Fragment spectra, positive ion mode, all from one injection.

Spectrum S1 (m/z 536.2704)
- 501.270   113
- 345.155   463 (C16H25O8+)
- 245.138   106 (C12H21O5+)
- 243.087   96 (C11H15O6+)
- 227.128   135 (C12H19O4+)
- 217.107   141 (C10H17O5+)
- 201.112   124 (C10H17O4+)
- 174.084   111
- 173.081   999 (C8H13O4+)
- 155.070   299 (C8H11O3+)
- 147.065   157 (C6H11O4+)
- 133.086   370
- 129.055   197 (C6H9O3+)
- 111.044   257 (C6H7O2+)
- 101.060   127 (C5H9O2+)
- 99.044   213 (C5H7O2+)
- 89.060   553 (C4H9O2+)
- 87.044   137 (C4H7O2+)
What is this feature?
Ion formula probably C24H42NO12+. Eluted at 7.3 min.

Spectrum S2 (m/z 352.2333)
- 303.180   11
- 231.123   23
- 219.123   15
- 201.112   911
- 183.102   63 (C10H15O3+)
- 161.081   16
- 147.065   592 (C6H11O4+)
- 143.070   16
- 129.055   999 (C6H9O3+)
- 117.091   14
- 111.044   944 (C6H7O2+)
- 101.060   651 (C5H9O2+)
- 83.049   97 (C5H7O+)
Annotation?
Likely formula C16H30O7 ([M+NH4]+, ion C16H34NO7+). Likely class: Fatty Acyls. Eluted at 7.3 min.

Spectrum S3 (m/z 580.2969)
- 580.298   156 (C26H46NO13+ (precursor))
- 517.228   282 (C24H37O12+ (loss of C2H9NO))
- 389.181   192 (C18H29O9+)
- 345.155   568 (C16H25O8+)
- 291.196   343 (C18H27O3+)
- 273.186   51 (C18H25O2+)
- 243.086   53 (C11H15O6+)
- 217.107   469 (C10H17O5+)
- 173.081   999 (C8H13O4+)
- 155.070   411 (C8H11O3+)
- 133.086   157
- 129.055   70 (C6H9O3+)
- 127.076   61 (C7H11O2+)
- 111.044   113 (C6H7O2+)
- 109.065   70 (C7H9O+)
- 99.044   52 (C5H7O2+)
- 89.060   245 (C4H9O2+)
- 87.044   60 (C4H7O2+)
Which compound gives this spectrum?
Likely formula C26H42O13 ([M+NH4]+, ion C26H46NO13+). Likely class: Carboxylic acids and derivatives. Eluted at 7.4 min.

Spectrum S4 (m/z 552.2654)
- 517.228   90 (C24H37O12+ (loss of H2O + NH3))
- 389.181   100 (C18H29O9+)
- 345.154   310 (C16H25O8+)
- 217.107   460 (C10H17O5+)
- 199.096   27
- 173.081   999 (C8H13O4+)
- 155.070   488 (C8H11O3+)
- 129.055   23
- 127.075   17
- 111.044   120 (C6H7O2+)
- 101.060   26
- 83.086   14
- 83.049   37
Which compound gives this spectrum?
Likely formula C24H38O13 ([M+NH4]+, ion C24H42NO13+). Likely class: Carboxylic acids and derivatives. Eluted at 7.4 min.
Chance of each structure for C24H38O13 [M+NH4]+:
- O=C(O)CCCCC(=O)OCCOC(=O)CCCCC(=O)OCCOC(=O)CCCCC(=O)OCCO (in silico): 8%
- O=C(O)CCCCC(=O)OCCOCCOC(=O)CCCCC(=O)OCCOC(=O)CCCCC(=O)O (in silico): 3%
- something else: 89%

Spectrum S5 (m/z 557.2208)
- 557.221   999 (C24H38NaO13+ (precursor))
- 411.163   89 (C18H28NaO9+)
- 385.147   209 (C16H26NaO9+)
- 367.136   77 (C16H24NaO8+)
- 341.121   184 (C14H22NaO8+)
- 239.089   38 (C10H16NaO5+)
- 217.107   51 (C10H17O5+)
- 213.073   96 (C8H14NaO5+)
- 199.096   16 (C10H15O4+)
- 195.063   29 (C8H12NaO4+)
- 173.081   58 (C8H13O4+)
- 169.047   52 (C6H10NaO4+)
- 155.070   87 (C8H11O3+)
- 111.080   7
- 111.044   17 (C6H7O2+)
- 89.060   6
- 83.086   13 (C6H11+)
- 83.049   9 (C5H7O+)
Identity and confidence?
Likely formula C24H38O13 ([M+Na]+, ion C24H38NaO13+). Likely class: Carboxylic acids and derivatives. Eluted at 7.4 min.
Chance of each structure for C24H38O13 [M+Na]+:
- O=C(O)CCCCC(=O)OCCOC(=O)CCCCC(=O)OCCOC(=O)CCCCC(=O)OCCO (in silico): 17%
- something else: 83%

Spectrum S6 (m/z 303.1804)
- 257.154   14
- 201.112   406 (C10H17O4+)
- 183.102   67 (C10H15O3+)
- 147.065   788 (C6H11O4+)
- 130.094   13
- 129.091   19
- 129.055   999 (C6H9O3+)
- 111.044   944 (C6H7O2+)
- 107.086   14
- 101.060   969 (C5H9O2+)
- 95.086   11
- 85.065   12
- 83.086   22
- 83.049   146 (C5H7O+)
- 81.070   11
Annotation?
Likely formula C15H26O6 ([M+H]+, ion C15H27O6+). Likely class: Fatty Acyls. Eluted at 7.4 min.

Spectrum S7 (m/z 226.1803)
- 226.180   999 (C13H24NO2+ (precursor))
- 208.170   198 (C13H22NO+ (loss of H2O))
- 198.185   105
- 181.159   130 (C12H21O+ (loss of CH3NO))
- 180.175   858 (C12H22N+ (loss of CH2O2))
- 173.133   107 (C13H17+ (loss of 2 H2O + NH3))
- 163.148   376 (C12H19+ (loss of CH5NO2))
- 124.112   96 (C8H14N+)
- 121.101   204 (C9H13+)
- 111.080   79 (C7H11O+)
- 107.086   232 (C8H11+)
- 97.101   172 (C7H13+)
- 97.065   78 (C6H9O+)
- 95.086   265 (C7H11+)
- 93.070   129 (C7H9+)
- 83.086   267 (C6H11+)
- 81.070   306 (C6H9+)
- 79.054   79 (C6H7+)
What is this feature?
Level 3: related to the [M+H-H2O]+ ion of Brassylic acid, O=C(O)CCCCCCCCCCCC(=O)O, with +HN -O (-0.9840 Da). That gives C13H24NO2+. Suggests O replaced by NH (such as acid to amide). The link is tentative. Eluted at 7.4 min.

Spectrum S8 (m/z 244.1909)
- 226.180   999 (C13H24NO2+ (loss of H2O))
- 208.169   195 (C13H22NO+ (loss of 2 H2O))
- 198.185   60 (C12H24NO+ (loss of CH2O2))
- 181.158   69 (C12H21O+ (loss of CH5NO2))
- 180.174   374 (C12H22N+ (loss of CH2O2 + H2O))
- 173.132   56 (C13H17+ (loss of H9NO3))
- 163.148   184 (C12H19+ (loss of CH7NO3))
- 138.128   25
- 124.112   34
- 121.101   70 (C9H13+)
- 111.080   32
- 107.085   81 (C8H11+)
- 97.101   62 (C7H13+)
- 97.065   27
- 95.085   91 (C7H11+)
- 93.070   42 (C7H9+)
- 83.086   83 (C6H11+)
- 81.070   108 (C6H9+)
What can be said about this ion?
Likely formula C13H25NO3 ([M+H]+, ion C13H26NO3+). Likely class: Fatty Acyls. Eluted at 7.4 min.
Chance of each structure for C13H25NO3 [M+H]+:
- 13-amino-13-oxotridecanoic acid, NC(=O)CCCCCCCCCCCC(=O)O (in silico): 21%
- something else: 79%

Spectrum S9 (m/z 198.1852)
- 198.185   989 (C12H24NO+ (precursor))
- 181.159   644 (C12H21O+ (loss of NH3))
- 163.148   999 (C12H19+ (loss of H2O + NH3))
- 135.117   130 (C10H15+ (loss of C2H9NO))
- 125.096   167 (C8H13O+ (loss of C4H11N))
- 121.101   308 (C9H13+ (loss of C3H11NO))
- 114.092   257 (C6H12NO+ (loss of C6H12))
- 111.080   265 (C7H11O+ (loss of C5H13N))
- 109.101   150 (C8H13+ (loss of C4H11NO))
- 107.086   352 (C8H11+ (loss of C4H13NO))
- 100.076   264 (C5H10NO+ (loss of C7H14))
- 97.101   579 (C7H13+)
- 97.065   216 (C6H9O+)
- 95.086   257 (C7H11+)
- 93.070   141 (C7H9+)
- 86.060   139 (C4H8NO+)
- 83.086   766 (C6H11+)
- 81.070   354 (C6H9+)
Identity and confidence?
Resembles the [M+H-H2O]+ spectrum of 3-hydroxylauric acid (CCCCCCCCCC(O)CC(=O)O, m/z 199.1693); the precursor differs by +HN -O. Ion formula C12H24NO+. Likely change: O replaced by NH (such as acid to amide). Eluted at 7.4 min.

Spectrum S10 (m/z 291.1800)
- 201.112   67 (C10H17O4+ (loss of C4H10O2))
- 183.101   15
- 147.065   999 (C6H11O4+)
- 129.055   995 (C6H9O3+)
- 111.044   726 (C6H7O2+)
- 101.060   577 (C5H9O2+)
- 83.049   80 (C5H7O+)
Identity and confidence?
Likely formula C14H26O6 ([M+H]+, ion C14H27O6+). Likely class: Fatty Acyls. Eluted at 7.5 min.

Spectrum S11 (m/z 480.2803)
- 445.243   27
- 401.217   17
- 373.186   628
- 329.159   15
- 245.138   140 (C12H21O5+)
- 227.128   56 (C12H19O4+)
- 201.112   316 (C10H17O4+)
- 183.102   101 (C10H15O3+)
- 173.081   999 (C8H13O4+)
- 155.070   335 (C8H11O3+)
- 147.065   164 (C6H11O4+)
- 129.055   334 (C6H9O3+)
- 127.075   13
- 111.044   407 (C6H7O2+)
- 101.060   189 (C5H9O2+)
- 83.049   64 (C5H7O+)
What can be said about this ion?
Likely formula C22H38O10 ([M+NH4]+, ion C22H42NO10+). Eluted at 7.5 min.

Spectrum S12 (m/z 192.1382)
- 192.138   999 (C12H18NO+ (precursor))
- 119.049   846 (C8H7O+ from *C(=O)c1cccc(C)c1)
- 109.065   18
- 100.076   165 (C5H10NO+ from *C(=O)N(CC)CC)
- 91.054   36 (C7H7+ from *c1cccc(C)c1)
Annotation?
DEET, CCN(CC)C(=O)c1cccc(C)c1; C12H17NO, [M+H]+. No standard was run. Likely class: Benzene and substituted derivatives. Eluted at 7.5 min.
Chance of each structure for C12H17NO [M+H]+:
- DEET, CCN(CC)C(=O)c1cccc(C)c1: 94%
- something else: 6%

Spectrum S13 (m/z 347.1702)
- 311.149   11
- 201.112   999 (C10H17O4+)
- 183.102   176 (C10H15O3+)
- 147.065   375 (C6H11O4+)
- 129.055   794 (C6H9O3+)
- 111.044   781 (C6H7O2+)
- 101.060   418 (C5H9O2+)
- 83.049   81 (C5H7O+)
Identity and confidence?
Likely formula C16H26O8 ([M+H]+, ion C16H27O8+). Eluted at 7.5 min.
Chance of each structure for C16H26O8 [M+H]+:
- 6-[4-(5-carboxypentanoyloxy)butoxy]-6-oxohexanoic acid, O=C(O)CCCCC(=O)OCCCCOC(=O)CCCCC(=O)O: 42%
- 6-[3-(5-carboxypentanoyloxy)butoxy]-6-oxohexanoic acid, CC(CCOC(=O)CCCCC(=O)O)OC(=O)CCCCC(=O)O: 15%
- CC(COC(=O)CCCCC(=O)O)COC(=O)CCCCC(=O)O: 5%
- something else: 38%

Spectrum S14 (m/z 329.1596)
- 275.201   19
- 201.112   878 (C10H17O4+)
- 183.102   255 (C10H15O3+)
- 165.091   12
- 153.091   12
- 147.065   481 (C6H11O4+)
- 129.055   921 (C6H9O3+)
- 119.085   15
- 111.044   999 (C6H7O2+)
- 109.065   16
- 107.086   22
- 101.060   639 (C5H9O2+)
- 95.086   12
- 83.049   145 (C5H7O+)
- 81.070   11
Annotation?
The ion is C16H25O7+. Eluted at 7.5 min.

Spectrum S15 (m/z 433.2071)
- 433.207   231 (C20H33O10+ (precursor))
- 389.181   71 (C18H29O9+ (loss of C2H4O))
- 261.133   19
- 217.107   138 (C10H17O5+)
- 201.112   390 (C10H17O4+)
- 199.097   18
- 183.102   59 (C10H15O3+)
- 173.081   197 (C8H13O4+)
- 155.070   999 (C8H11O3+)
- 147.065   201 (C6H11O4+)
- 129.055   304 (C6H9O3+)
- 127.075   58 (C7H11O2+)
- 113.060   25
- 111.044   370 (C6H7O2+)
- 101.060   160 (C5H9O2+)
- 89.060   19
- 87.044   20
- 83.049   108 (C5H7O+)
What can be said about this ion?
The ion is C20H33O10+. Likely class: Carboxylic acids and derivatives. Eluted at 7.5 min.

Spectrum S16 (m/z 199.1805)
- 199.181   999 (C11H23N2O+ (precursor))
- 117.102   61 (C5H13N2O+ (loss of C6H10))
- 100.076   801 (C5H10NO+ (loss of C6H13N))
- 83.086   100 (C6H11+)
What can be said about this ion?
Likely formula C11H22N2O ([M+H]+, ion C11H23N2O+). Eluted at 7.6 min.

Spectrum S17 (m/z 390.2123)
- 345.155   775 (C16H25O8+ (loss of C2H7N))
- 275.116   304
- 227.127   101
- 217.107   221 (C10H17O5+)
- 209.117   137 (C12H17O3+)
- 201.113   117 (C10H17O4+)
- 173.081   393 (C8H13O4+)
- 169.086   167 (C9H13O3+)
- 156.074   495
- 155.107   144 (C9H15O2+)
- 155.071   999 (C8H11O3+)
- 153.054   156 (C8H9O3+)
- 147.065   105 (C6H11O4+)
- 129.054   167 (C6H9O3+)
- 127.075   145 (C7H11O2+)
- 111.044   256 (C6H7O2+)
- 101.060   138 (C5H9O2+)
- 83.049   124 (C5H7O+)
Which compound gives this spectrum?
Likely formula C18H28O8 ([M+NH4]+, ion C18H32NO8+). Eluted at 7.6 min.

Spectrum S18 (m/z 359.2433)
- 323.222   141 (C19H31O4+ (loss of 2 H2O))
- 305.211   329 (C19H29O3+ (loss of 3 H2O))
- 291.196   999 (C18H27O3+ (loss of CH8O3))
- 273.185   318 (C18H25O2+ (loss of CH10O4))
- 251.164   376
- 221.154   146
- 219.138   185
- 177.127   178 (C12H17O+)
- 159.117   168 (C12H15+)
- 149.096   153 (C10H13O+)
- 139.112   189 (C9H15O+)
- 127.075   270 (C7H11O2+)
- 123.080   475 (C8H11O+)
- 121.101   237 (C9H13+)
- 109.065   365 (C7H9O+)
- 99.080   216 (C6H11O+)
- 95.049   278 (C6H7O+)
- 81.070   223 (C6H9+)
Annotation?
Likely formula C19H34O6 ([M+H]+, ion C19H35O6+). Likely class: Fatty Acyls. Eluted at 7.7 min.

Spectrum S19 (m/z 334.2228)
- 316.199   14
- 288.204   23
- 270.193   11
- 189.149   13
- 171.138   389 (C10H19O2+)
- 99.081   999 (C6H11O+)
- 81.070   765 (C6H9+)
- 79.054   32
Annotation?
The ion is C16H32NO6+. Eluted at 7.7 min.

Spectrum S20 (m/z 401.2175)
- 401.216   103 (C20H33O8+ (precursor))
- 329.160   33
- 255.159   69 (C14H23O4+)
- 201.112   999 (C10H17O4+)
- 183.102   348 (C10H15O3+)
- 170.118   55
- 165.091   36
- 153.091   24
- 151.112   49 (C10H15O+)
- 147.065   399 (C6H11O4+)
- 133.101   49
- 129.055   744 (C6H9O3+)
- 119.086   23
- 111.044   726 (C6H7O2+)
- 107.086   23
- 101.060   413 (C5H9O2+)
- 93.070   40 (C7H9+)
- 83.049   122 (C5H7O+)
Which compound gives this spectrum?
The ion is C20H33O8+. Likely class: Carboxylic acids and derivatives. Eluted at 7.8 min.

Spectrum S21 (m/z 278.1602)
- 261.133   67 (C12H21O6+ (loss of NH3))
- 247.118   224 (C11H19O6+ (loss of CH5N))
- 229.107   73 (C11H17O5+ (loss of CH7NO))
- 161.081   427 (C7H13O4+)
- 147.065   41 (C6H11O4+)
- 143.070   489 (C7H11O3+)
- 129.055   260 (C6H9O3+)
- 115.075   324 (C6H11O2+)
- 111.044   574 (C6H7O2+)
- 101.060   999 (C5H9O2+)
- 97.065   56 (C6H9O+)
- 83.049   84 (C5H7O+)
Best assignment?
The ion is C12H24NO6+. Likely class: Fatty Acyls. Eluted at 7.8 min.

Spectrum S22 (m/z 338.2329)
- 338.232   250 (C19H32NO4+ (precursor))
- 188.128   174 (C9H18NO3+)
- 170.118   999 (C9H16NO2+)
- 168.138   285 (C10H18NO+)
- 153.091   67 (C9H13O2+)
- 152.107   57 (C9H14NO+)
- 151.112   722 (C10H15O+)
- 150.128   153 (C10H16N+)
- 142.123   38
- 135.080   62 (C9H11O+)
- 133.101   821
- 125.096   57 (C8H13O+)
- 110.097   120 (C7H12N+)
- 107.086   65 (C8H11+)
- 105.070   39
- 93.070   822 (C7H9+)
- 91.054   48 (C7H7+)
- 87.081   143 (C5H11O+)
Annotation?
The ion is C19H32NO4+. Eluted at 7.8 min.

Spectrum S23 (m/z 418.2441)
- 201.112   36
- 183.102   999 (C10H15O3+)
- 165.091   570 (C10H13O2+)
- 147.080   135 (C10H11O+)
- 147.065   85 (C6H11O4+)
- 137.096   53 (C9H13O+)
- 129.055   66 (C6H9O3+)
- 123.080   157 (C8H11O+)
- 119.086   36
- 111.044   38
- 105.070   25
- 101.060   22
- 99.044   22
- 97.065   18
- 95.086   50 (C7H11+)
- 95.049   50 (C6H7O+)
- 93.070   46 (C7H9+)
- 81.070   16
What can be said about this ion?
Likely formula C20H32O8 ([M+NH4]+, ion C20H36NO8+). Eluted at 7.8 min.

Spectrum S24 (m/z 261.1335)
- 247.118   38
- 243.178   11
- 243.139   15
- 229.108   13
- 215.145   11
- 161.081   308 (C7H13O4+)
- 147.065   56 (C6H11O4+)
- 143.070   388 (C7H11O3+)
- 129.055   421 (C6H9O3+)
- 115.075   543 (C6H11O2+)
- 111.044   789 (C6H7O2+)
- 101.060   999 (C5H9O2+)
- 97.065   93 (C6H9O+)
- 83.049   156 (C5H7O+)
What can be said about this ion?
Likely formula C12H20O6 ([M+H]+, ion C12H21O6+). Eluted at 7.8 min.

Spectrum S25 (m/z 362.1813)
- 345.155   999 (C16H25O8+ (loss of NH3))
- 217.107   243 (C10H17O5+)
- 199.133   12
- 199.097   21
- 173.081   408 (C8H13O4+)
- 155.070   554 (C8H11O3+)
- 129.055   27
- 127.075   39
- 113.060   11
- 111.044   91 (C6H7O2+)
- 101.060   23
- 83.086   15
- 83.049   41 (C5H7O+)
Identity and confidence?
Likely formula C16H24O8 ([M+NH4]+, ion C16H28NO8+). Likely class: Carboxylic acids and derivatives. Eluted at 7.8 min.
Chance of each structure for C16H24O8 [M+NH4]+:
- 1,4,11,14-tetraoxacycloicosane-5,10,15,20-tetrone, O=C1CCCCC(=O)OCCOC(=O)CCCCC(=O)OCCO1: 44%
- 1,6,11,16-tetraoxacycloicosane-2,5,12,15-tetrone, O=C1CCC(=O)OCCCCOC(=O)CCC(=O)OCCCCO1: 3%
- something else: 53%

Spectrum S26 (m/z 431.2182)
- 305.113   41 (C15H17N2O5+)
- 287.103   32
- 269.092   34
- 243.113   20
- 150.055   999 (C8H8NO2+)
- 132.044   122 (C8H6NO+)
- 106.065   199 (C7H8N+)
Identity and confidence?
Likely formula C23H30N2O6 ([M+H]+, ion C23H31N2O6+). Likely class: Benzene and substituted derivatives. Eluted at 7.8 min.
Chance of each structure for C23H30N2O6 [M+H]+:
- O=C(Nc1ccc(Cc2ccc(NC(=O)OCCCCO)cc2)cc1)OCCCCO: 11%
- CC(C)(CO)OC(=O)Nc1ccc(Cc2ccc(NC(=O)OC(C)(C)CO)cc2)cc1 (in silico): 3%
- something else: 86%

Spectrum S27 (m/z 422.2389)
- 387.201   15
- 373.186   16
- 245.138   243 (C12H21O5+)
- 215.128   21
- 201.112   12
- 187.096   999 (C9H15O4+)
- 173.081   392 (C8H13O4+)
- 161.081   37
- 155.070   346 (C8H11O3+)
- 147.065   25
- 143.070   43 (C7H11O3+)
- 129.055   71 (C6H9O3+)
- 115.075   23
- 111.044   138 (C6H7O2+)
- 101.060   54 (C5H9O2+)
- 99.080   15
- 83.049   28
Annotation?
Likely formula C19H32O9 ([M+NH4]+, ion C19H36NO9+). Eluted at 7.8 min.

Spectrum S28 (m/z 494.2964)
- 387.203   309
- 295.227   162 (C18H31O3+)
- 277.217   94
- 259.118   370 (C12H19O6+)
- 201.112   656 (C10H17O4+)
- 187.097   662 (C9H15O4+)
- 187.061   212 (C8H11O5+)
- 183.102   193 (C10H15O3+)
- 147.065   856 (C6H11O4+)
- 141.091   364 (C8H13O2+)
- 133.086   83
- 129.055   999 (C6H9O3+)
- 115.075   95 (C6H11O2+)
- 111.044   789 (C6H7O2+)
- 101.060   345 (C5H9O2+)
- 89.060   130 (C4H9O2+)
- 87.044   141 (C4H7O2+)
- 83.049   109 (C5H7O+)
Best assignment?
Likely formula C23H40O10 ([M+NH4]+, ion C23H44NO10+). Eluted at 7.8 min.

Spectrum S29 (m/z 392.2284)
- 357.191   153 (C18H29O7+ (loss of H2O + NH3))
- 339.181   48 (C18H27O6+ (loss of 2 H2O + NH3))
- 247.154   36
- 229.144   543 (C12H21O4+)
- 211.133   178 (C12H19O3+)
- 193.122   30
- 175.097   120 (C8H15O4+)
- 157.086   68 (C8H13O3+)
- 147.065   495 (C6H11O4+)
- 141.091   34
- 129.055   501 (C6H9O3+)
- 111.080   24
- 111.044   380 (C6H7O2+)
- 101.096   82 (C6H13O+)
- 101.060   214 (C5H9O2+)
- 85.065   41 (C5H9O+)
- 83.086   999 (C6H11+)
- 83.049   41 (C5H7O+)
Best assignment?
Likely formula C18H30O8 ([M+NH4]+, ion C18H34NO8+). Eluted at 7.8 min.
Chance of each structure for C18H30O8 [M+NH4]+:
- 6-[6-(5-carboxypentanoyloxy)hexoxy]-6-oxohexanoic acid, O=C(O)CCCCC(=O)OCCCCCCOC(=O)CCCCC(=O)O: 16%
- 6-[4-(5-carboxypentanoyloxy)hexoxy]-6-oxohexanoic acid, CCC(CCCOC(=O)CCCCC(=O)O)OC(=O)CCCCC(=O)O: 4%
- CC(CCCOC(=O)CCCCC(=O)O)COC(=O)CCCCC(=O)O: 4%
- 6-[5-(5-carboxypentanoyloxy)hexoxy]-6-oxohexanoic acid, CC(CCCCOC(=O)CCCCC(=O)O)OC(=O)CCCCC(=O)O: 4%
- CC(CCOC(=O)CCCCC(=O)O)CCOC(=O)CCCCC(=O)O: 3%
- something else: 69%

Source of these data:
Source given for the study: environmental samples
Acquired on: Q Exactive
Study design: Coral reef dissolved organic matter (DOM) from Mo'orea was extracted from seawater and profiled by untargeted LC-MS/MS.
Material: seawater DOM (PPL extract)
Method: Q Exactive LC-MS/MS, PPL extract
Setting: coral reef, Mo'orea
Project: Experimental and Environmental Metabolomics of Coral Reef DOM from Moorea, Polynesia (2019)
